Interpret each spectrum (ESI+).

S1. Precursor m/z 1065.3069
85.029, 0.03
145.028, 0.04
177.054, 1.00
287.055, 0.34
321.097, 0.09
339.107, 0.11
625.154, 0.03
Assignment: Ion C48H57O27+, likely [M+H]+ of C48H56O27; structure open. It comes off at 267 s.
Peaks: 145.028 C9H5O2+ | 177.054 C10H9O3+ | 287.055 C15H11O6+ | 321.097 C16H17O7+ | 339.107 C16H19O8+

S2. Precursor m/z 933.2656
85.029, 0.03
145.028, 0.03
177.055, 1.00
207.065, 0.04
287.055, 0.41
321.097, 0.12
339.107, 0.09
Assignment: Composition C43H49O23+; not identified further. It comes off at 270 s.
Peaks: 177.055 C10H9O3+ | 207.065 C11H11O4+ | 287.055 C15H11O6+ | 321.097 C16H17O7+ | 339.107 C16H19O8+

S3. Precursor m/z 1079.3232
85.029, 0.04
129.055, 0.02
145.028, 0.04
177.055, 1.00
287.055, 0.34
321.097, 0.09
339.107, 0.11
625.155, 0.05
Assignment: Ion C49H59O27+, likely [M+H]+ of C49H58O27; structure open. It comes off at 270 s.
Possible structures for C49H58O27 [M+H]+ (probability): COc1cc(C=CC(=O)OCC2OC(Oc3cc(O)c4c(=O)c(OC5OC(COC6OC(C)C(O)C(O)C6O)C(O)C(O)C5OC5OC(C)C(O)C(O)C5O)c(-c5ccc(O)cc5)oc4c3)C(O)C(O)C2O)ccc1O (in silico) 0.10 | COc1cc(C=CC(=O)OCC2OC(OC3C(Oc4c(-c5ccc(O)cc5)oc5cc(OC6OC(C)C(O)C(O)C6O)cc(O)c5c4=O)OC(COC4OC(C)C(O)C(O)C4O)C(O)C3O)C(O)C(O)C2O)ccc1O (in silico) 0.04 | COc1cc(C=CC(=O)OCC2OC(Oc3cc(O)c4c(=O)c(OC5OC(COC6OC(C)C(O)C(O)C6O)C(O)C(O)C5O)c(-c5ccc(O)cc5)oc4c3)C(OC3OC(C)C(O)C(O)C3O)C(O)C2O)ccc1O (in silico) 0.03 | other 0.83
Peaks: 145.028 C9H5O2+ | 177.055 C10H9O3+ | 287.055 C15H11O6+ | 321.097 C16H17O7+ | 339.107 C16H19O8+ | 625.155 C31H29O14+

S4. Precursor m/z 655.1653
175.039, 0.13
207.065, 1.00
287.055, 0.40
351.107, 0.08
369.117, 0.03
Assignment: Ion C32H31O15+, likely [M+H]+ of C32H30O15; structure open. Class: Flavonoids. It comes off at 271 s.
Possible structures for C32H30O15 [M+H]+ (probability): COc1cc(C=CC(=O)OCC2OC(Oc3cc(O)c4c(=O)cc(-c5ccc(O)c(O)c5)oc4c3)C(O)C(O)C2O)cc(OC)c1O (in silico) 0.14 | COc1cc(C=CC(=O)OC2C(CO)OC(Oc3cc4c(O)cc(=O)cc-4oc3-c3ccc(O)c(O)c3)C(O)C2O)cc(OC)c1O 0.05 | COc1cc(C=CC(=O)OCC2OC(Oc3cc4c(=O)cc(O)cc-4oc3-c3ccc(O)c(O)c3)C(O)C(O)C2O)cc(OC)c1O (in silico) 0.05 | COc1cc(C=CC(=O)OCC2OC(Oc3cc4oc(-c5ccc(O)cc5)cc(=O)c4c(O)c3O)C(O)C(O)C2O)cc(OC)c1O (in silico) 0.03 | other 0.73
Peaks: 175.039 C10H7O3+ | 207.065 C11H11O4+ | 287.055 C15H11O6+ | 351.107 C17H19O8+

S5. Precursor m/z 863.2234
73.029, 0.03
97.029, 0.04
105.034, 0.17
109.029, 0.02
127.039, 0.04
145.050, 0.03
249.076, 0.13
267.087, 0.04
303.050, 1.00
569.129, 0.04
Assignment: Ion C39H43O22+, likely [M+H]+ of C39H42O22; structure open. It comes off at 271 s.
Possible structures for C39H42O22 [M+H]+ (probability): O=C(OCC1OC(Oc2cc(O)c3c(=O)c(OC4OC(CO)C(O)C(O)C4OC4OCC(O)C(O)C4O)c(-c4ccc(O)c(O)c4)oc3c2)C(O)C(O)C1O)c1ccccc1 (in silico) 0.12 | O=C(OCC1OC(Oc2cc(O)c3c(=O)c(OC4OC(COC5OCC(O)C(O)C5O)C(O)C(O)C4O)c(-c4ccc(O)c(O)c4)oc3c2)C(O)C(O)C1O)c1ccccc1 (in silico) 0.07 | O=C(OCC1OC(Oc2cc(-c3oc4cc(O)cc(O)c4c(=O)c3OC3OC(CO)C(O)C(O)C3OC3OCC(O)C(O)C3O)ccc2O)C(O)C(O)C1O)c1ccccc1 (in silico) 0.04 | other 0.77
Peaks: 97.029 C5H5O2+ | 105.034 C7H5O+ | 249.076 C13H13O5+ | 303.050 C15H11O7+ | 569.129 C28H25O13+

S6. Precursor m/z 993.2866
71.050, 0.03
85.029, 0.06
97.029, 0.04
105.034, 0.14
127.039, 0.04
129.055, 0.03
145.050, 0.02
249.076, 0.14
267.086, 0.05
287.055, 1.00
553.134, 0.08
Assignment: Ion C45H53O25+, likely [M+H]+ of C45H52O25; structure open. Class: Flavonoids. It comes off at 272 s.
Peaks: 85.029 C4H5O2+ | 105.034 C7H5O+ | 127.039 C6H7O3+ | 249.076 C13H13O5+ | 267.086 C13H15O6+ | 287.055 C15H11O6+ | 553.134 C28H25O12+

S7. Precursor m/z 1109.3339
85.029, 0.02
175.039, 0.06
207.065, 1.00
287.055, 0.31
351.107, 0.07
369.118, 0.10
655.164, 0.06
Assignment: Ion C50H61O28+, likely [M+H]+ of C50H60O28; structure open. It comes off at 273 s.
Possible structures for C50H60O28 [M+H]+ (probability): COc1cc(C=CC(=O)OCC2OC(OC3C(Oc4c(-c5ccc(O)cc5)oc5cc(OC6OC(C)C(O)C(O)C6O)cc(O)c5c4=O)OC(COC4OC(C)C(O)C(O)C4O)C(O)C3O)C(O)C(O)C2O)cc(OC)c1O (in silico) 0.04 | COc1cc(C=CC(=O)OCC2OC(Oc3cc(O)c4c(=O)c(OC5OC(COC6OC(C)C(O)C(O)C6O)C(O)C(O)C5OC5OC(C)C(O)C(O)C5O)c(-c5ccc(O)cc5)oc4c3)C(O)C(O)C2O)cc(OC)c1O (in silico) 0.03 | COc1cc(C=CC(=O)OCC2OC(OCC3OC(Oc4c(-c5ccc(O)cc5)oc5cc(OC6OC(C)C(O)C(O)C6O)cc(O)c5c4=O)C(OC4OC(C)C(O)C(O)C4O)C(O)C3O)C(O)C(O)C2O)cc(OC)c1O (in silico) 0.03 | other 0.90
Peaks: 175.039 C10H7O3+ | 207.065 C11H11O4+ | 287.055 C15H11O6+ | 351.107 C17H19O8+ | 369.118 C17H21O9+ | 655.164 C32H31O15+

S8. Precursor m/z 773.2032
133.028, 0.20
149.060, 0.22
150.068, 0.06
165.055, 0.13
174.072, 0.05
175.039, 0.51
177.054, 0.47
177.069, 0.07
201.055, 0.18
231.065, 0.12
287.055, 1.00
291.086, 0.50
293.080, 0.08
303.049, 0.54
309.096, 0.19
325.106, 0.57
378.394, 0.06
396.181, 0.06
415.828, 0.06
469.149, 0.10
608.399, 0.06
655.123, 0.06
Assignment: Unknown. It comes off at 275 s.

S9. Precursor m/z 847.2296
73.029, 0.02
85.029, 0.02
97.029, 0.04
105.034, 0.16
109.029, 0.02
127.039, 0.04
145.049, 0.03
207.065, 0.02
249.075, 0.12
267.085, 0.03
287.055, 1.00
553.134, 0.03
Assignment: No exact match. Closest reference: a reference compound, O=c1c(OC2OC(CO)C(O)C(OC3OC(CO)C(O)C(O)C3OC3OCC(O)C(O)C3O)C2O)c(-c2ccc(O)cc2)oc2cc(O)cc(O)c12 ([M+H]+ 743.2029), shifted by +104.0262 (+C7H4O). Likely C39H42O21, observed as [M+H]+. Most simply a benzoyl group added, position undetermined. Treat the relationship as a lead only. It comes off at 278 s.
Peaks: 73.029 C3H5O2+ | 85.029 C4H5O2+ | 97.029 C5H5O2+ | 109.029 C6H5O2+ | 127.039 C6H7O3+ | 145.049 C6H9O4+ | 249.075 C13H13O5+ | 267.085 C13H15O6+ | 287.055 C15H11O6+ | 553.134 C28H25O12+

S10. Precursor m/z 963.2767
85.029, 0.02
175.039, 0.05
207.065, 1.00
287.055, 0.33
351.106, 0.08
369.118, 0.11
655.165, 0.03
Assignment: Ion C44H51O24+, likely [M+H]+ of C44H50O24; structure open. It comes off at 278 s.
Possible structures for C44H50O24 [M+H]+ (probability): COc1cc(C=CC(=O)OCC2OC(Oc3cc(O)c4c(=O)c(OC5OC(CO)C(O)C(O)C5OC5OC(C)C(O)C(O)C5O)c(-c5ccc(O)cc5)oc4c3)C(O)C(O)C2O)cc(OC)c1O (in silico) 0.07 | COc1cc(C=CC(=O)OCC2OC(OC3C(Oc4c(-c5ccc(O)cc5)oc5cc(OC6OC(C)C(O)C(O)C6O)cc(O)c5c4=O)OC(CO)C(O)C3O)C(O)C(O)C2O)cc(OC)c1O 0.05 | COc1cc(C=CC(=O)OC2C(OC3C(Oc4c(-c5ccc(O)cc5)oc5cc(OC6OC(C)C(O)C(O)C6O)cc(O)c5c4=O)OC(CO)C(O)C3O)OC(CO)C(O)C2O)cc(OC)c1O 0.04 | COc1cc(C=CC(=O)OCC2OC(Oc3cc(O)c4c(=O)c(OC5OC(COC6OC(C)C(O)C(O)C6O)C(O)C(O)C5O)c(-c5ccc(O)cc5)oc4c3)C(O)C(O)C2O)cc(OC)c1O (in silico) 0.03 | other 0.81
Peaks: 175.039 C10H7O3+ | 207.065 C11H11O4+ | 287.055 C15H11O6+ | 351.106 C17H19O8+ | 369.118 C17H21O9+

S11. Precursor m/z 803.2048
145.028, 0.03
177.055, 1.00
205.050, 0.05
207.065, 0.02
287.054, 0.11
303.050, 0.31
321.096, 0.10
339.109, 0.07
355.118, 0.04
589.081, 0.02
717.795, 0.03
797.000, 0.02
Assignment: Composition C37H39O20+; not identified further. It comes off at 280 s.
Peaks: 177.055 C10H9O3+ | 205.050 C11H9O4+ | 287.054 C15H11O6+ | 303.050 C15H11O7+ | 321.096 C16H17O7+ | 339.109 C16H19O8+

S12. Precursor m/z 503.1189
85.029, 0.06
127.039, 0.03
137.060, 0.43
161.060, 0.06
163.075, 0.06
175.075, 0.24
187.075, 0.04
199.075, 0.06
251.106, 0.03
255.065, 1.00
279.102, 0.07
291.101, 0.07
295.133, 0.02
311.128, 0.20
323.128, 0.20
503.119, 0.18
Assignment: Composition C24H23O12+; not identified further. It comes off at 286 s.
Peaks: 85.029 C4H5O2+ | 137.060 C8H9O2+ | 161.060 C10H9O2+ | 163.075 C10H11O2+ | 175.075 C11H11O2+ | 199.075 C13H11O2+ | 255.065 C15H11O4+ | 279.102 C18H15O3+ | 291.101 C19H15O3+ | 311.128 C19H19O4+ | 323.128 C20H19O4+ | 503.119 precursor

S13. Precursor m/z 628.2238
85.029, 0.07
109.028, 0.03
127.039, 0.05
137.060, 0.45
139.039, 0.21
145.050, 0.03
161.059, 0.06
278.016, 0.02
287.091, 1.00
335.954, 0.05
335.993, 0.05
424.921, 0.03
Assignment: Ion C28H38NO15+, likely [M+NH4]+ of C28H34O15; structure open. It comes off at 287 s.
Possible structures for C28H34O15 [M+NH4]+ (probability): COc1ccc2c(c1)OC1c3ccc(OC4OC(CO)C(O)C(O)C4O)c(OC4OC(CO)C(O)C(O)C4O)c3OCC21 0.12 | other 0.88
Peaks: 85.029 C4H5O2+ | 127.039 C6H7O3+ | 137.060 C8H9O2+ | 139.039 C7H7O3+ | 161.059 C10H9O2+ | 287.091 C16H15O5+

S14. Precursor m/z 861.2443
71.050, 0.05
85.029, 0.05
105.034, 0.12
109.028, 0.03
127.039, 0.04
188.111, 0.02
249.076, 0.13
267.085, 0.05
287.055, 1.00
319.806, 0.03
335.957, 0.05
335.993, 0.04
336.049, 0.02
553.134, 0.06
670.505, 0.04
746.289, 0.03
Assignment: Ion C40H45O21+, likely [M+H]+ of C40H44O21; structure open. It comes off at 289 s.
Possible structures for C40H44O21 [M+H]+ (probability): CC1OC(OC2C(Oc3c(-c4ccc(O)cc4)oc4cc(OC5OC(COC(=O)c6ccccc6)C(O)C(O)C5O)cc(O)c4c3=O)OC(CO)C(O)C2O)C(O)C(O)C1O (in silico) 0.07 | CC1OC(Oc2cc(O)c3c(=O)c(OC4OC(CO)C(O)C(O)C4OC4OC(COC(=O)c5ccccc5)C(O)C(O)C4O)c(-c4ccc(O)cc4)oc3c2)C(O)C(O)C1O (in silico) 0.07 | CC1OC(Oc2cc(O)c3c(=O)c(OC4OC(CO)C(O)C(O)C4O)c(-c4ccc(O)cc4)oc3c2)C(OC2OC(COC(=O)c3ccccc3)C(O)C(O)C2O)C(O)C1O 0.03 | CC1OC(OCC2OC(Oc3c(-c4ccc(O)cc4)oc4cc(OC5OC(COC(=O)c6ccccc6)C(O)C(O)C5O)cc(O)c4c3=O)C(O)C(O)C2O)C(O)C(O)C1O (in silico) 0.03 | other 0.80
Peaks: 71.050 C4H7O+ | 85.029 C4H5O2+ | 105.034 C7H5O+ | 127.039 C6H7O3+ | 249.076 C13H13O5+ | 287.055 C15H11O6+ | 553.134 C28H25O12+

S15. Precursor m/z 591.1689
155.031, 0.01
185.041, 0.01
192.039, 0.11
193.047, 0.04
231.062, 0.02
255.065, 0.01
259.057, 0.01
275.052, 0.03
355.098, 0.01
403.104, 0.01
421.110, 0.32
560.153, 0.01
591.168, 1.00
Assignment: Ion C26H32NaO14+, likely [M+Na]+ of C26H32O14; structure open. Class: Organooxygen compounds. It comes off at 290 s.
Peaks: 155.031 C5H8NaO4+ | 192.039 C8H9NaO4+• | 193.047 C8H10NaO4+ | 231.062 C11H12NaO4+ | 275.052 C12H12NaO6+ | 421.110 C18H22NaO10+ | 591.168 precursor

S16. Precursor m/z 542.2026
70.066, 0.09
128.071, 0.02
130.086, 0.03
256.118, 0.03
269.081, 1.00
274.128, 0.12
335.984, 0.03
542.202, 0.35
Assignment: Composition C28H32NO10+; not identified further. It comes off at 292 s.
Peaks: 70.066 C4H8N+ | 269.081 C16H13O4+ | 274.128 C12H20NO6+ | 542.202 precursor

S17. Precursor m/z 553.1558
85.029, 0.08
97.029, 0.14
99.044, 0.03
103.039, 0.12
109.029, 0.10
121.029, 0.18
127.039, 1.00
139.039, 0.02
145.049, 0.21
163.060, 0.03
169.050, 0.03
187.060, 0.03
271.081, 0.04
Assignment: Composition C25H29O14+; not identified further. It comes off at 293 s.
Peaks: 85.029 C4H5O2+ | 97.029 C5H5O2+ | 103.039 C4H7O3+ | 109.029 C6H5O2+ | 121.029 C7H5O2+ | 127.039 C6H7O3+ | 145.049 C6H9O4+

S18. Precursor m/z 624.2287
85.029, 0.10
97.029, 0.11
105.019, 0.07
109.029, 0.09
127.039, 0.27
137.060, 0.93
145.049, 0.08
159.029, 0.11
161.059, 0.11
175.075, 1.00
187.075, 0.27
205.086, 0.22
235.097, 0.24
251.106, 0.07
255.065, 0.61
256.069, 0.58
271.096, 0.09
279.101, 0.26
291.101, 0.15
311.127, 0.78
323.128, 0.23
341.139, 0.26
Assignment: Ion C29H38NO14+, likely [M+NH4]+ of C29H34O14; structure open. It comes off at 299 s.
Possible structures for C29H34O14 [M+NH4]+ (probability): COc1cc(C2OCC3C(c4ccc(OC5OC(COC(=O)CC(=O)O)C(O)C(O)C5O)c(OC)c4)OCC23)ccc1O (in silico) 0.15 | other 0.85
Peaks: 85.029 C4H5O2+ | 97.029 C5H5O2+ | 105.019 C3H5O4+ | 109.029 C6H5O2+ | 127.039 C6H7O3+ | 137.060 C8H9O2+ | 145.049 C6H9O4+ | 159.029 C6H7O5+ | 161.059 C10H9O2+ | 175.075 C11H11O2+ | 187.075 C12H11O2+ | 205.086 C12H13O3+ | 235.097 C13H15O4+ | 251.106 C17H15O2+ | 255.065 C15H11O4+ | 271.096 C16H15O4+ | 279.101 C18H15O3+ | 291.101 C19H15O3+ | 311.127 C19H19O4+ | 323.128 C20H19O4+ | 341.139 C20H21O5+

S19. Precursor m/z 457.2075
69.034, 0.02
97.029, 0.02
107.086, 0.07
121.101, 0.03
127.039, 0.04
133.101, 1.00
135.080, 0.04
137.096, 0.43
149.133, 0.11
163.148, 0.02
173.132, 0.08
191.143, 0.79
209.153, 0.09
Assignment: Composition C22H33O10+; not identified further. It comes off at 300 s.
Peaks: 107.086 C8H11+ | 133.101 C10H13+ | 135.080 C9H11O+ | 137.096 C9H13O+ | 149.133 C11H17+ | 173.132 C13H17+ | 191.143 C13H19O+ | 209.153 C13H21O2+

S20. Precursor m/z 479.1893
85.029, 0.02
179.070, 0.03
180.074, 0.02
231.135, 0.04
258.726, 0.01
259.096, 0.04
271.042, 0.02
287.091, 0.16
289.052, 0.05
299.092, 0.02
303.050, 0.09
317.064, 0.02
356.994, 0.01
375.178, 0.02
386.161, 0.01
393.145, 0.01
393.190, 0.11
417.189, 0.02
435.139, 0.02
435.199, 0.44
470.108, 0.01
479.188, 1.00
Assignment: Ion C22H32NaO10+, likely [M+Na]+ of C22H32O10; structure open. It comes off at 300 s.
Possible structures for C22H32O10 [M+Na]+ (probability): CC1=CC(=O)CC(C)(C)C1C=CC(C)OC1OC(COC(=O)CC(=O)O)C(O)C(O)C1O (in silico) 0.16 | other 0.84
Peaks: 179.070 C10H11O3+ | 231.135 C13H20NaO2+ | 259.096 C15H15O4+ | 271.042 C9H12NaO8+ | 289.052 C9H14NaO9+ | 375.178 C19H28NaO6+ | 393.190 C19H30NaO7+ loss of C3H2O3 | 417.189 C21H30NaO7+ loss of CH2O3 | 435.199 C21H32NaO8+ loss of CO2 | 479.188 precursor

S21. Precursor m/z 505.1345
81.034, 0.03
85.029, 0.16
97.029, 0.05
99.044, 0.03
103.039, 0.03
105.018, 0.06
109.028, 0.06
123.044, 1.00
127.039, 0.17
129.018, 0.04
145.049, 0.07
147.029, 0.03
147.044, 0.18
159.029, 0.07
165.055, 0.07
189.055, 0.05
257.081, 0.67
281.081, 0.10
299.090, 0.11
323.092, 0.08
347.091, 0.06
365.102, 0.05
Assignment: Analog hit: Maackiain-3-O-glucosyl-6''-O-malonate | O=C(O)CC(=O)OCC1OC(Oc2ccc3c(c2)OCC2c4cc5c(cc4OC32)OCO5)C(O)C(O)C1O | [M+H]+ | delta -27.9949 | -CO. So [M+H]+ of C24H24O12. The scaffold is a hypothesis. It comes off at 301 s.
Peaks: 81.034 C5H5O+ | 85.029 C4H5O2+ | 99.044 C5H7O2+ | 105.018 C3H5O4+ | 123.044 C7H7O2+ | 127.039 C6H7O3+ | 145.049 C6H9O4+ | 147.044 C9H7O2+ | 159.029 C6H7O5+ | 165.055 C9H9O3+ | 189.055 C11H9O3+ | 257.081 C15H13O4+ | 281.081 C17H13O4+ | 323.092 C19H15O5+ | 365.102 C21H17O6+

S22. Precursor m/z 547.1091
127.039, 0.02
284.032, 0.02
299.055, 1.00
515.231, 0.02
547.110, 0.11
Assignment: Ion C25H23O14+, likely [M+H]+ of C25H22O14; structure open. Class: Isoflavonoids. It comes off at 301 s.
Possible structures for C25H22O14 [M+H]+ (probability): O=C(O)CC(=O)OCC1OC(Oc2ccc(-c3coc4cc5c(c(O)c4c3=O)OCO5)cc2)C(O)C(O)C1O 0.27 | other 0.73
Peaks: 299.055 C16H11O6+ | 547.110 precursor

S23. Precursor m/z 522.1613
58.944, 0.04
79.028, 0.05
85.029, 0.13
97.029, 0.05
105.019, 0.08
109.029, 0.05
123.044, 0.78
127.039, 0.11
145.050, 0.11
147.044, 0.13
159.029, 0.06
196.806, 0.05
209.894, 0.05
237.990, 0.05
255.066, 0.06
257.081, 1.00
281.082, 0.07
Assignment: Ion C24H28NO12+, likely [M+NH4]+ of C24H24O12; structure open. It comes off at 302 s.
Possible structures for C24H24O12 [M+NH4]+ (probability): O=C(O)CC(=O)OCC1OC(Oc2ccc3c(c2)OCC2c4ccc(O)cc4OC32)C(O)C(O)C1O (in silico) 0.18 | O=C(O)CC(=O)OCC1OC(Oc2ccc3c(c2)OC2c4ccc(O)cc4OCC32)C(O)C(O)C1O (in silico) 0.05 | O=C(O)CC(=O)OCC1OC(Oc2ccc3c(c2)OCC(c2ccc(O)cc2)C3=O)C(O)C(O)C1O 0.03 | other 0.74
Peaks: 85.029 C4H5O2+ | 97.029 C5H5O2+ | 105.019 C3H5O4+ | 109.029 C6H5O2+ | 123.044 C7H7O2+ | 127.039 C6H7O3+ | 145.050 C6H9O4+ | 147.044 C9H7O2+ | 159.029 C6H7O5+ | 255.066 C15H11O4+ | 257.081 C15H13O4+ | 281.082 C17H13O4+

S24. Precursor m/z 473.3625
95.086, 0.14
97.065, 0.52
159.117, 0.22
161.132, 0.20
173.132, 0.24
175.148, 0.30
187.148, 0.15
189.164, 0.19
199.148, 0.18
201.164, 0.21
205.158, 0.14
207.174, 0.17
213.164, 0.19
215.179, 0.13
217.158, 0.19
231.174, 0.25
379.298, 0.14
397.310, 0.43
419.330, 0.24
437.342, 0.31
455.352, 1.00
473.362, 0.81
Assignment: Composition C30H49O4+; not identified further. It comes off at 303 s.
Peaks: 95.086 C7H11+ | 97.065 C6H9O+ | 159.117 C12H15+ | 161.132 C12H17+ | 173.132 C13H17+ | 175.148 C13H19+ | 187.148 C14H19+ | 189.164 C14H21+ | 199.148 C15H19+ | 201.164 C15H21+ | 205.158 C14H21O+ | 207.174 C14H23O+ | 213.164 C16H21+ | 215.179 C16H23+ | 217.158 C15H21O+ | 231.174 C16H23O+ | 379.298 C27H39O+ loss of C3H10O3 | 397.310 C27H41O2+ loss of C3H8O2 | 419.330 C30H43O+ loss of 3 H2O | 437.342 C30H45O2+ loss of 2 H2O | 455.352 C30H47O3+ loss of H2O | 473.362 precursor

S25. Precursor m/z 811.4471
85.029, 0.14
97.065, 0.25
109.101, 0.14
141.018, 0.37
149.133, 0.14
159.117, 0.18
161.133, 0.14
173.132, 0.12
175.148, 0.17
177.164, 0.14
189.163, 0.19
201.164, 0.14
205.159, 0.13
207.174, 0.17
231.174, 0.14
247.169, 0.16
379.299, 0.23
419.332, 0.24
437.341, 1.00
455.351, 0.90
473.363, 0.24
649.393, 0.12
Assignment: Ion C42H67O15+, likely [M+H]+ of C42H66O15; structure open. It comes off at 306 s.
Possible structures for C42H66O15 [M+H]+ (probability): Azukisaponin III, CC1(C(=O)O)CCC2(C)CCC3(C)C(=CCC4C5(C)CCC(OC6OC(C(=O)O)C(O)C(O)C6OC6OC(CO)C(O)C(O)C6O)C(C)(CO)C5CCC43C)C2C1 0.12 | other 0.88
Peaks: 85.029 C4H5O2+ | 97.065 C6H9O+ | 109.101 C8H13+ | 141.018 C6H5O4+ | 149.133 C11H17+ | 159.117 C12H15+ | 161.133 C12H17+ | 173.132 C13H17+ | 175.148 C13H19+ | 177.164 C13H21+ | 189.163 C14H21+ | 201.164 C15H21+ | 205.159 C14H21O+ | 207.174 C14H23O+ | 231.174 C16H23O+ | 247.169 C16H23O2+ | 379.299 C27H39O+ | 419.332 C30H43O+ | 437.341 C30H45O2+ | 455.351 C30H47O3+ | 473.363 C30H49O4+ | 649.393 C36H57O10+

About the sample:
Species: Trifolium repens
MS platform: Orbitrap Fusion
Sample: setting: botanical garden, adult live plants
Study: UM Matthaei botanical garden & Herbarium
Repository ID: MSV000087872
